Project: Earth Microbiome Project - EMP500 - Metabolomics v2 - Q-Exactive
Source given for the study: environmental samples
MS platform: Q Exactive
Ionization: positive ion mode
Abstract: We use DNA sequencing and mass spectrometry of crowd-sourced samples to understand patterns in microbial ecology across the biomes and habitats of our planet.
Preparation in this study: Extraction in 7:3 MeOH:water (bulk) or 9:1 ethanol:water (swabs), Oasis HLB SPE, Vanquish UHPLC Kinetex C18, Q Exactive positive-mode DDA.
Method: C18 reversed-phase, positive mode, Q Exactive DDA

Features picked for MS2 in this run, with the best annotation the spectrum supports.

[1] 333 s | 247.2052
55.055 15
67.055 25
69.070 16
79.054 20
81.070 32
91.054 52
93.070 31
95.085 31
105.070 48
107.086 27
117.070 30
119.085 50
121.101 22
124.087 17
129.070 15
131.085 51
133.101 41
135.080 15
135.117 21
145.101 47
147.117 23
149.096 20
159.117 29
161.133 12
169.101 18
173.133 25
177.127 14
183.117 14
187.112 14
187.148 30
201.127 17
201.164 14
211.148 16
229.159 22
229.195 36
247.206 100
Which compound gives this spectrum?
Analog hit: FA 20:4;O | [M+H-H2O]+ | delta -56.0262 | -C3H4O. 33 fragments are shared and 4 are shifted. Ion formula C17H27O+. Treat the relationship as a lead only.
Assigned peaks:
55.055 C4H7+ (C13H20O lost)
67.055 C5H7+ (C12H20O lost)
69.070 C5H9+ (C12H18O lost)
79.054 C6H7+ (C11H20O lost)
81.070 C6H9+ (C11H18O lost)
91.054 C7H7+ (C10H20O lost)
93.070 C7H9+ (C10H18O lost)
95.085 C7H11+ (C10H16O lost)
105.070 C8H9+ (C9H18O lost)
107.086 C8H11+ (C9H16O lost)
117.070 C9H9+ (C8H18O lost)
119.085 C9H11+ (C8H16O lost)
121.101 C9H13+ (C8H14O lost)
129.070 C10H9+ (C7H18O lost)
131.085 C10H11+ (C7H16O lost)
133.101 C10H13+ (C7H14O lost)
135.080 C9H11O+ (C8H16 lost)
135.117 C10H15+ (C7H12O lost)
145.101 C11H13+ (C6H14O lost)
147.117 C11H15+ (C6H12O lost)
149.096 C10H13O+ (C7H14 lost)
159.117 C12H15+ (C5H12O lost)
161.133 C12H17+ (C5H10O lost)
173.133 C13H17+ (C4H10O lost)
177.127 C12H17O+ (C5H10 lost)
187.148 C14H19+ (C3H8O lost)
201.164 C15H21+ (C2H6O lost)
229.195 C17H25+ (H2O lost)
247.206 C17H27O+ precursor

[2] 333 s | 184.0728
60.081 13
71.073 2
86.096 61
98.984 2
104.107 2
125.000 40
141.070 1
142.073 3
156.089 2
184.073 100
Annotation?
Composition C5H15NO4P+; not identified further. Possibly formed in the source.
Assigned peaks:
60.081 C3H10N+ (C2H5O4P lost)
86.096 C5H12N+ (H3PO4 lost)
125.000 C2H6O4P+ (C3H9N lost)
184.073 C5H15NO4P+ precursor

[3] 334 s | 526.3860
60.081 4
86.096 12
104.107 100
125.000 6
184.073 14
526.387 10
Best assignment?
Composition C26H57NO7P+; not identified further. Class: Glycerophospholipids.
Assigned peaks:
86.096 C5H12N+
104.107 C5H14NO+
125.000 C2H6O4P+
184.073 C5H15NO4P+
526.387 C26H57NO7P+ precursor

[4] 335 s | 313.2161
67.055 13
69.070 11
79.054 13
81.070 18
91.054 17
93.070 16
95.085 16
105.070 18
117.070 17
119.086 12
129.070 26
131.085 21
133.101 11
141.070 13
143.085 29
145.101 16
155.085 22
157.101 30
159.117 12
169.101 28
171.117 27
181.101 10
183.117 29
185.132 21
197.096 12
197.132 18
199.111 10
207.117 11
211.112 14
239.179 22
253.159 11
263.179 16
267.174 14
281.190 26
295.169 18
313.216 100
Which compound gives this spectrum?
Composition C21H29O2+; not identified further.
Assigned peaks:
67.055 C5H7+
69.070 C5H9+
79.054 C6H7+
81.070 C6H9+
91.054 C7H7+
93.070 C7H9+
95.085 C7H11+
105.070 C8H9+
117.070 C9H9+ (C12H20O2 lost)
119.086 C9H11+ (C12H18O2 lost)
129.070 C10H9+ (C11H20O2 lost)
131.085 C10H11+ (C11H18O2 lost)
133.101 C10H13+ (C11H16O2 lost)
141.070 C11H9+ (C10H20O2 lost)
143.085 C11H11+ (C10H18O2 lost)
145.101 C11H13+ (C10H16O2 lost)
155.085 C12H11+ (C9H18O2 lost)
157.101 C12H13+ (C9H16O2 lost)
159.117 C12H15+ (C9H14O2 lost)
169.101 C13H13+ (C8H16O2 lost)
171.117 C13H15+ (C8H14O2 lost)
181.101 C14H13+ (C7H16O2 lost)
183.117 C14H15+ (C7H14O2 lost)
185.132 C14H17+ (C7H12O2 lost)
197.096 C14H13O+ (C7H16O lost)
197.132 C15H17+ (C6H12O2 lost)
199.111 C14H15O+ (C7H14O lost)
211.112 C15H15O+ (C6H14O lost)
239.179 C18H23+ (C3H6O2 lost)
253.159 C18H21O+ (C3H8O lost)
263.179 C20H23+ (CH6O2 lost)
267.174 C19H23O+ (C2H6O lost)
281.190 C20H25O+ (CH4O lost)
313.216 C21H29O2+ precursor

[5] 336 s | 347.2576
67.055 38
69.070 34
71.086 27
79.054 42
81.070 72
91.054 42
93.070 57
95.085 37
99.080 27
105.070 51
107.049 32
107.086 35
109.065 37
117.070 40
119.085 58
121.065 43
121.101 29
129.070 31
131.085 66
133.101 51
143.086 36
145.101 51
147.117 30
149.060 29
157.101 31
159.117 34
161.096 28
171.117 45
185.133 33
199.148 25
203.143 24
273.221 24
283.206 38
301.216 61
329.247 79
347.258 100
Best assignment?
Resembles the [M+H]+ spectrum of 9-hydroxy-1,4a-dimethyl-7-propan-2-yl-2,3,4,9,10,10a-hexahydrophenanthrene-1-carboxylic acid (CC(C)c1ccc2c(c1)C(O)CC1C(C)(C(=O)O)CCCC21C, m/z 317.2111); the precursor differs by +C2H6. (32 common, 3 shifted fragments) Likely C22H34O3, observed as [M+H]+. The scaffold is a hypothesis.
Assigned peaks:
67.055 C5H7+
69.070 C5H9+
79.054 C6H7+
81.070 C6H9+
91.054 C7H7+
93.070 C7H9+
95.085 C7H11+
105.070 C8H9+
107.086 C8H11+
117.070 C9H9+
119.085 C9H11+
121.065 C8H9O+
121.101 C9H13+
129.070 C10H9+
131.085 C10H11+
133.101 C10H13+
143.086 C11H11+
145.101 C11H13+
147.117 C11H15+
157.101 C12H13+ (C10H22O3 lost)
159.117 C12H15+ (C10H20O3 lost)
161.096 C11H13O+ (C11H22O2 lost)
171.117 C13H15+ (C9H20O3 lost)
185.133 C14H17+ (C8H18O3 lost)
199.148 C15H19+ (C7H16O3 lost)
203.143 C14H19O+ (C8H16O2 lost)
347.258 C22H35O3+ precursor

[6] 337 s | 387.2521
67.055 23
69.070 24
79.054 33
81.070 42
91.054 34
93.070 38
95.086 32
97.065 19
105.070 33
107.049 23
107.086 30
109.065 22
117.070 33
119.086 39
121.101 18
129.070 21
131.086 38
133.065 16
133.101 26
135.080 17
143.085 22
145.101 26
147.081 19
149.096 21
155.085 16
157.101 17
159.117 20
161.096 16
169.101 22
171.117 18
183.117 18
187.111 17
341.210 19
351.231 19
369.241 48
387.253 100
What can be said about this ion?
Composition C24H35O4+; not identified further.
Assigned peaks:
67.055 C5H7+
69.070 C5H9+
79.054 C6H7+
81.070 C6H9+
91.054 C7H7+
93.070 C7H9+
95.086 C7H11+
97.065 C6H9O+
105.070 C8H9+
107.049 C7H7O+
107.086 C8H11+
109.065 C7H9O+
117.070 C9H9+
119.086 C9H11+
121.101 C9H13+
129.070 C10H9+
131.086 C10H11+
133.065 C9H9O+
133.101 C10H13+
135.080 C9H11O+
143.085 C11H11+
145.101 C11H13+
147.081 C10H11O+
149.096 C10H13O+
155.085 C12H11+
157.101 C12H13+
159.117 C12H15+
161.096 C11H13O+
169.101 C13H13+
171.117 C13H15+
183.117 C14H15+
187.111 C13H15O+
341.210 C22H29O3+ (C2H6O lost)
351.231 C24H31O2+ (2 H2O lost)
369.241 C24H33O3+ (H2O lost)
387.253 C24H35O4+ precursor

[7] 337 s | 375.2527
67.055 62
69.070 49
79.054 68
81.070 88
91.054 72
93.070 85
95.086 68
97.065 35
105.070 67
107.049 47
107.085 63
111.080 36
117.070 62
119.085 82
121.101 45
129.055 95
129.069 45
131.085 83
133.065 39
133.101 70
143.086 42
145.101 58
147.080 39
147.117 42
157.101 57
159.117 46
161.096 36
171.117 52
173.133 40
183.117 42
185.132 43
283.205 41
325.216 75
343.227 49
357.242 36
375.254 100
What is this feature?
Composition C23H35O4+; not identified further.
Assigned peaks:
67.055 C5H7+
69.070 C5H9+
79.054 C6H7+
81.070 C6H9+
91.054 C7H7+
93.070 C7H9+
95.086 C7H11+
97.065 C6H9O+
105.070 C8H9+
107.049 C7H7O+
107.085 C8H11+
111.080 C7H11O+
117.070 C9H9+
119.085 C9H11+
121.101 C9H13+
129.055 C6H9O3+
129.069 C10H9+
131.085 C10H11+
133.065 C9H9O+
133.101 C10H13+
143.086 C11H11+
145.101 C11H13+
147.080 C10H11O+
147.117 C11H15+
157.101 C12H13+
159.117 C12H15+
161.096 C11H13O+
171.117 C13H15+
173.133 C13H17+
183.117 C14H15+ (C9H20O4 lost)
185.132 C14H17+ (C9H18O4 lost)
283.205 C20H27O+ (C3H8O3 lost)
325.216 C22H29O2+ (CH6O2 lost)
343.227 C22H31O3+ (CH4O lost)
357.242 C23H33O3+ (H2O lost)
375.254 C23H35O4+ precursor

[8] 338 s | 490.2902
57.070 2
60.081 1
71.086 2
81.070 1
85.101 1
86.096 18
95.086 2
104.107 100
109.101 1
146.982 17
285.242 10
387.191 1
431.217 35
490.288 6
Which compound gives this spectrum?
C22H46NO7P, seen as [M+Na]+: LPC 14:0. Compound class: lysophosphatidylcholine.
Assigned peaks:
86.096 C5H12N+
104.107 C5H14NO+
146.982 C2H5NaO4P+
285.242 C17H33O3+
387.191 C17H33NaO6P+ (C5H13NO lost)
431.217 C19H37NaO7P+ (C3H9N lost)
490.288 C22H46NNaO7P+ precursor

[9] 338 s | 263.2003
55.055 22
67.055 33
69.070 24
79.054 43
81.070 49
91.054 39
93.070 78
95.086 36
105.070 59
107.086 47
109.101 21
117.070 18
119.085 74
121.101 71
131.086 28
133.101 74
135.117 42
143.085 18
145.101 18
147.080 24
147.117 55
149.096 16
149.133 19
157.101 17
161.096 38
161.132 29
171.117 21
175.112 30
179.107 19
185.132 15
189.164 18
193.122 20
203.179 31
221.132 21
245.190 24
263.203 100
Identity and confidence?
No annotation.

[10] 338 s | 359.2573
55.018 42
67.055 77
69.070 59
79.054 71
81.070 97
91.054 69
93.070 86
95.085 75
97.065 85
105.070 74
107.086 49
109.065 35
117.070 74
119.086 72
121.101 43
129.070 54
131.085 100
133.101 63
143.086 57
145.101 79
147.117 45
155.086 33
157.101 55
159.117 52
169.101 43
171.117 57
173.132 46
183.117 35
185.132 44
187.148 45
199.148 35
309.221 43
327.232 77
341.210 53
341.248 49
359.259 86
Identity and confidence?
Composition C23H35O3+; not identified further.
Assigned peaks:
55.018 C3H3O+
67.055 C5H7+
69.070 C5H9+
79.054 C6H7+
81.070 C6H9+
91.054 C7H7+
93.070 C7H9+
95.085 C7H11+
97.065 C6H9O+
105.070 C8H9+
107.086 C8H11+
109.065 C7H9O+
117.070 C9H9+
119.086 C9H11+
121.101 C9H13+
129.070 C10H9+
131.085 C10H11+
133.101 C10H13+
143.086 C11H11+
145.101 C11H13+
147.117 C11H15+
155.086 C12H11+
157.101 C12H13+
159.117 C12H15+
169.101 C13H13+ (C10H22O3 lost)
171.117 C13H15+ (C10H20O3 lost)
173.132 C13H17+ (C10H18O3 lost)
183.117 C14H15+ (C9H20O3 lost)
185.132 C14H17+ (C9H18O3 lost)
187.148 C14H19+ (C9H16O3 lost)
199.148 C15H19+ (C8H16O3 lost)
309.221 C22H29O+ (CH6O2 lost)
327.232 C22H31O2+ (CH4O lost)
341.248 C23H33O2+ (H2O lost)
359.259 C23H35O3+ precursor

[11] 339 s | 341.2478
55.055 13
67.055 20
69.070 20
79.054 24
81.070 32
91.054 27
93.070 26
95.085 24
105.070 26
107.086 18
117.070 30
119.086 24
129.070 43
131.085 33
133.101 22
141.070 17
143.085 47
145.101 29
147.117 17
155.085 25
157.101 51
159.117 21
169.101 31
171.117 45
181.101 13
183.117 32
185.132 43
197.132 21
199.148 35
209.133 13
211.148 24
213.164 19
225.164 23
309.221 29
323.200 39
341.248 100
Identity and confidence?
Composition C23H33O2+; not identified further. Co-elutes with 10, which gives this ion as a fragment: possibly formed in the source.
Assigned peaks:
55.055 C4H7+
67.055 C5H7+
69.070 C5H9+
79.054 C6H7+
81.070 C6H9+
91.054 C7H7+
93.070 C7H9+
95.085 C7H11+
105.070 C8H9+
107.086 C8H11+
117.070 C9H9+
119.086 C9H11+
129.070 C10H9+
131.085 C10H11+
133.101 C10H13+
141.070 C11H9+
143.085 C11H11+ (C12H22O2 lost)
145.101 C11H13+ (C12H20O2 lost)
147.117 C11H15+ (C12H18O2 lost)
155.085 C12H11+ (C11H22O2 lost)
157.101 C12H13+ (C11H20O2 lost)
159.117 C12H15+ (C11H18O2 lost)
169.101 C13H13+ (C10H20O2 lost)
171.117 C13H15+ (C10H18O2 lost)
181.101 C14H13+ (C9H20O2 lost)
183.117 C14H15+ (C9H18O2 lost)
185.132 C14H17+ (C9H16O2 lost)
197.132 C15H17+ (C8H16O2 lost)
199.148 C15H19+ (C8H14O2 lost)
209.133 C16H17+ (C7H16O2 lost)
211.148 C16H19+ (C7H14O2 lost)
213.164 C16H21+ (C7H12O2 lost)
225.164 C17H21+ (C6H12O2 lost)
309.221 C22H29O+ (CH4O lost)
341.248 C23H33O2+ precursor

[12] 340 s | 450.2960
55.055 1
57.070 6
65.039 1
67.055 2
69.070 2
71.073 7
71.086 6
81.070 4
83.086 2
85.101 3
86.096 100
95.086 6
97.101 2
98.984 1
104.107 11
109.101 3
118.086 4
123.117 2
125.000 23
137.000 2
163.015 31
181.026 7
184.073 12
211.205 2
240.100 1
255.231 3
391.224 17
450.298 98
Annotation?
Composition C22H45NO6P+; not identified further. Class: Glycerophospholipids.
Assigned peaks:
57.070 C4H9+
71.086 C5H11+
86.096 C5H12N+
95.086 C7H11+
104.107 C5H14NO+
125.000 C2H6O4P+
163.015 C5H8O4P+
181.026 C5H10O5P+
184.073 C5H15NO4P+
391.224 C19H36O6P+ (C3H9N lost)
450.298 C22H45NO6P+ precursor

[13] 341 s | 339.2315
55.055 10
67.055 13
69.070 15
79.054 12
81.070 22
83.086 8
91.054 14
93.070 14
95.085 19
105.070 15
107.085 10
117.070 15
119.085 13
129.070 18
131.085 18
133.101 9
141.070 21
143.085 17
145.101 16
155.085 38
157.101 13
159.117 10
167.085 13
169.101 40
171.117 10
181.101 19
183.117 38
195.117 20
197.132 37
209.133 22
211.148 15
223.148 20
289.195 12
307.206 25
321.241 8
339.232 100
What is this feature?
Composition C23H31O2+; not identified further.
Assigned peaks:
55.055 C4H7+
67.055 C5H7+
69.070 C5H9+
79.054 C6H7+
81.070 C6H9+
83.086 C6H11+
91.054 C7H7+
93.070 C7H9+
95.085 C7H11+
105.070 C8H9+
107.085 C8H11+
117.070 C9H9+
119.085 C9H11+
129.070 C10H9+
131.085 C10H11+
133.101 C10H13+
141.070 C11H9+ (C12H22O2 lost)
143.085 C11H11+ (C12H20O2 lost)
145.101 C11H13+ (C12H18O2 lost)
155.085 C12H11+ (C11H20O2 lost)
157.101 C12H13+ (C11H18O2 lost)
159.117 C12H15+ (C11H16O2 lost)
167.085 C13H11+ (C10H20O2 lost)
169.101 C13H13+ (C10H18O2 lost)
171.117 C13H15+ (C10H16O2 lost)
181.101 C14H13+ (C9H18O2 lost)
183.117 C14H15+ (C9H16O2 lost)
195.117 C15H15+ (C8H16O2 lost)
197.132 C15H17+ (C8H14O2 lost)
209.133 C16H17+ (C7H14O2 lost)
211.148 C16H19+ (C7H12O2 lost)
223.148 C17H19+ (C6H12O2 lost)
289.195 C22H25+ (CH6O2 lost)
307.206 C22H27O+ (CH4O lost)
339.232 C23H31O2+ precursor

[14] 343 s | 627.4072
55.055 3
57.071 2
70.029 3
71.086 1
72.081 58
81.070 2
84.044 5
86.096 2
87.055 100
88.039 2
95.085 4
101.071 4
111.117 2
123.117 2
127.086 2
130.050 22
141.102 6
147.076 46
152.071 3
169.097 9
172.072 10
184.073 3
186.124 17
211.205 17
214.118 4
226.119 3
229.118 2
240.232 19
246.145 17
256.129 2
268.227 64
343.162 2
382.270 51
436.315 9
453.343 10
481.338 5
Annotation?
C30H55N6O8+; most likely C30H54N6O8 as [M+H]+. No structure assigned. Class: Polypeptides.
Assigned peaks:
72.081 C4H10N+
84.044 C4H6NO+
87.055 C3H7N2O+
130.050 C5H8NO3+
141.102 C7H13N2O+
147.076 C5H11N2O3+
169.097 C8H13N2O2+
172.072 C6H10N3O3+
186.124 C8H16N3O2+
211.205 C14H27O+
240.232 C15H30NO+
246.145 C10H20N3O4+
268.227 C16H30NO2+
382.270 C20H36N3O4+
481.338 C25H45N4O5+ (C5H10N2O3 lost)
Candidates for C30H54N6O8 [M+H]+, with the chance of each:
18% CCCCCCCCCCCCCC(=O)NCC(=O)NC(CC(N)=O)C(=O)NC(C(=O)NC(CCC(N)=O)C(=O)O)C(C)C (in silico)
82% something else

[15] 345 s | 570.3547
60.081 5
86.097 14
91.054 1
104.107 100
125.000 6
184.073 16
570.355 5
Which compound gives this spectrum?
C30H53NO7P+; most likely C30H52NO7P as [M+H]+. No structure assigned. Class: Glycerophospholipids.
Assigned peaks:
60.081 C3H10N+
86.097 C5H12N+
104.107 C5H14NO+
125.000 C2H6O4P+
184.073 C5H15NO4P+
570.355 C30H53NO7P+ precursor

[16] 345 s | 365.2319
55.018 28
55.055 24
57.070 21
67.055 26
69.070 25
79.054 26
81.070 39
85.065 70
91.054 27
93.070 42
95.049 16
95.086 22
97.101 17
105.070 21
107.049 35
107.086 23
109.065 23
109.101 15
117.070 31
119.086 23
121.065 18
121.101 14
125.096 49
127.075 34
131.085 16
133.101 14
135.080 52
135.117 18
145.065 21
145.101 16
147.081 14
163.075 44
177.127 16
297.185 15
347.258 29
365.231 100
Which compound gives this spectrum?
Best ion formula, uncertain: C21H33O5+.
Assigned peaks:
55.018 C3H3O+
55.055 C4H7+
57.070 C4H9+
67.055 C5H7+
69.070 C5H9+
79.054 C6H7+
81.070 C6H9+
85.065 C5H9O+
91.054 C7H7+
93.070 C7H9+
95.049 C6H7O+
95.086 C7H11+
97.101 C7H13+
105.070 C8H9+
107.049 C7H7O+
107.086 C8H11+
109.065 C7H9O+
109.101 C8H13+
117.070 C9H9+
119.086 C9H11+
121.065 C8H9O+
121.101 C9H13+
125.096 C8H13O+
127.075 C7H11O2+
131.085 C10H11+
133.101 C10H13+
135.080 C9H11O+
135.117 C10H15+
145.065 C10H9O+
145.101 C11H13+
147.081 C10H11O+
163.075 C10H11O2+
177.127 C12H17O+ (C9H16O4 lost)
297.185 C20H25O2+ (CH8O3 lost)
365.231 C21H33O5+ precursor

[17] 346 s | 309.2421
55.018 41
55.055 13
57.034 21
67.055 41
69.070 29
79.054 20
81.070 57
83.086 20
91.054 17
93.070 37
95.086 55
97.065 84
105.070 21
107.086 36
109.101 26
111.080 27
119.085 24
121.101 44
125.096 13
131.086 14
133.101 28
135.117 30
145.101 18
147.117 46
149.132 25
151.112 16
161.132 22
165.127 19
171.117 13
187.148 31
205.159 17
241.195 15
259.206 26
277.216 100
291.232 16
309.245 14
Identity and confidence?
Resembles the [M+H-H2O]+ spectrum of FA 18:1;O methyl ester (m/z 295.2632); the precursor differs by +O -H2. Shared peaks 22, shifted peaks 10. That gives C19H33O3+. Treat the relationship as a lead only.
Assigned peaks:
55.055 C4H7+
67.055 C5H7+
69.070 C5H9+
79.054 C6H7+
81.070 C6H9+
83.086 C6H11+
91.054 C7H7+
93.070 C7H9+
95.086 C7H11+
97.065 C6H9O+
105.070 C8H9+
107.086 C8H11+
109.101 C8H13+
111.080 C7H11O+ (C12H22O2 lost)
119.085 C9H11+ (C10H22O3 lost)
121.101 C9H13+ (C10H20O3 lost)
125.096 C8H13O+ (C11H20O2 lost)
133.101 C10H13+ (C9H20O3 lost)
135.117 C10H15+ (C9H18O3 lost)
147.117 C11H15+ (C8H18O3 lost)
149.132 C11H17+ (C8H16O3 lost)
151.112 C10H15O+ (C9H18O2 lost)
161.132 C12H17+ (C7H16O3 lost)
165.127 C11H17O+ (C8H16O2 lost)
259.206 C18H27O+ (CH6O2 lost)
277.216 C18H29O2+ (CH4O lost)
309.245 C19H33O3+ precursor

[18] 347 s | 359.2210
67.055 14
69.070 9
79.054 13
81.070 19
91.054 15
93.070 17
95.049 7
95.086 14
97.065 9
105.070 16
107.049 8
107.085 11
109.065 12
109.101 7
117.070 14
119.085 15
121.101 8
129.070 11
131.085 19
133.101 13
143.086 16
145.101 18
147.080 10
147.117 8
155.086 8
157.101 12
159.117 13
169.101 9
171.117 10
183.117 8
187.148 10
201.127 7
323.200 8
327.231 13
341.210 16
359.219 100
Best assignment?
Formula C22H30O4, ion [M+H]+. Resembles Canrenoic acid (CC12CCC(=O)C=C1C=CC1C2CCC2(C)C1CCC2(O)CCC(=O)O) but not peak for peak; possibly an isomer. Compound class: Lipids and lipid-like molecules / Steroids and steroid derivatives.
Assigned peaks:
67.055 C5H7+
79.054 C6H7+
81.070 C6H9+
91.054 C7H7+
93.070 C7H9+
95.049 C6H7O+
95.086 C7H11+
97.065 C6H9O+
105.070 C8H9+
107.049 C7H7O+
107.085 C8H11+
109.065 C7H9O+
117.070 C9H9+
119.085 C9H11+
121.101 C9H13+
129.070 C10H9+
131.085 C10H11+
133.101 C10H13+
143.086 C11H11+
145.101 C11H13+
147.080 C10H11O+
147.117 C11H15+
155.086 C12H11+
157.101 C12H13+
159.117 C12H15+
169.101 C13H13+ (C9H18O4 lost)
171.117 C13H15+ (C9H16O4 lost)
183.117 C14H15+ (C8H16O4 lost)
359.219 C22H31O4+ precursor
